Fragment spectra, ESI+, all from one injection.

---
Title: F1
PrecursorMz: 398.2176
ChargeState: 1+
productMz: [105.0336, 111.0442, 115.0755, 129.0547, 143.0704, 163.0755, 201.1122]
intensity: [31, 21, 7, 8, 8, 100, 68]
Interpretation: Main product ions: 201.1122 C10H17O4+, 163.0755 C10H11O2+. Likely formula C20H28O7 ([M+NH4]+, ion C20H32NO7+). Eluted at 607 s.

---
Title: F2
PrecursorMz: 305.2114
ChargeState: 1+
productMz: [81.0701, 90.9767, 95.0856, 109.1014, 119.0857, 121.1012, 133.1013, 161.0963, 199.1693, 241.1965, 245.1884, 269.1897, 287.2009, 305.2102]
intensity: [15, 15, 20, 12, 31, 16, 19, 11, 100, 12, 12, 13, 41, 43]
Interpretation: The ion is C19H29O3+. Eluted at 609 s.

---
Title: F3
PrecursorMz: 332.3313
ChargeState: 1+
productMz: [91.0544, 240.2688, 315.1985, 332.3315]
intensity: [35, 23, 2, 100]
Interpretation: Benzyl-dimethyl-tetradecylammonium, CCCCCCCCCCCCCC[N+](C)(C)Cc1ccccc1 or a close isomer (C23H42N, [M]+). Likely class: Benzene and substituted derivatives. Eluted at 611 s.
Chance of each structure for C23H42N [M]+: Benzyl-dimethyl-tetradecylammonium, CCCCCCCCCCCCCC[N+](C)(C)Cc1ccccc1 (0.94) | not listed (0.06)

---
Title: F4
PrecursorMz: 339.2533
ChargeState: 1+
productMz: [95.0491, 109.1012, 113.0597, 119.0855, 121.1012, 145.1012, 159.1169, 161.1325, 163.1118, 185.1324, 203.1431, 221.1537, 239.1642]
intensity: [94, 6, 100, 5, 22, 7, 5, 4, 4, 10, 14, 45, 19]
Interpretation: Main product ions: 221.1537 C14H21O2+, 121.1012 C9H13+, 113.0597 C6H9O2+, 95.0491 C6H7O+. Likely formula C20H34O4 ([M+H]+, ion C20H35O4+). Eluted at 613 s.

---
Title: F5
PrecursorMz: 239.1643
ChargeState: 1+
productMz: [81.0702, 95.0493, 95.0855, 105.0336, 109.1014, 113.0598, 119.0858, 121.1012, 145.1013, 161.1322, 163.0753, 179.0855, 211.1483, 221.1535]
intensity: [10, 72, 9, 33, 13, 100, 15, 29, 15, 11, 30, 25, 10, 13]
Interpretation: Main product ions: 121.1012 C9H13+, 113.0598 C6H9O2+, 105.0336 C7H5O+, 95.0493 C6H7O+. The ion is C14H23O3+. Eluted at 615 s.

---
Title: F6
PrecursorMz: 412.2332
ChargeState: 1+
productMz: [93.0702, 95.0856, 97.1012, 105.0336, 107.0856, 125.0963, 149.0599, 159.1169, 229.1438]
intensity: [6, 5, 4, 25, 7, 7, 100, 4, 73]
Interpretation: Peaks explained: 229.1438 C12H21O4+, 149.0599 C9H9O2+, 125.0963 C8H13O+, 107.0856 C8H11+, 105.0336 C7H5O+, 93.0702 C7H9+. Likely formula C21H30O7 ([M+NH4]+, ion C21H34NO7+). Likely class: Benzene and substituted derivatives. Eluted at 617 s.
Chance of each structure for C21H30O7 [M+NH4]+: O=C(O)CCCCCCCCC(=O)OCCOCCOC(=O)c1ccccc1 (in silico) (0.12) | not listed (0.88)

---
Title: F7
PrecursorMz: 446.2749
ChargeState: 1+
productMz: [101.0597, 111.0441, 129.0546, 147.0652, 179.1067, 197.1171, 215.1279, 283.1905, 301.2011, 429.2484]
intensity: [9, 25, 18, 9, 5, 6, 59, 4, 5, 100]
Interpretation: Peaks explained: 429.2484 C22H37O8+, 215.1279 C11H19O4+. The ion is C22H40NO8+. Eluted at 620 s.

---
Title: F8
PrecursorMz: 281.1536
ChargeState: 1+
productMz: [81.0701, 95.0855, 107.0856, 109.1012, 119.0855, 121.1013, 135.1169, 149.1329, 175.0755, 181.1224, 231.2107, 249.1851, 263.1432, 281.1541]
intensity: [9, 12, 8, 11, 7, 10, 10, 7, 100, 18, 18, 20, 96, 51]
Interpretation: Assigned ions: 263.1432 C19H19O+, 181.1224 C11H17O2+, 175.0755 C11H11O2+, 135.1169 C10H15+, 109.1012 C8H13+, 95.0855 C7H11+. The ion is C19H21O2+. Eluted at 623 s.

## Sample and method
Source given for the study: environmental samples
Mass spectrometer: Q Exactive
Setting: coral reef
Material: reef water dissolved organic matter
Title: Moorea2021 Diel PearlJam Recharge
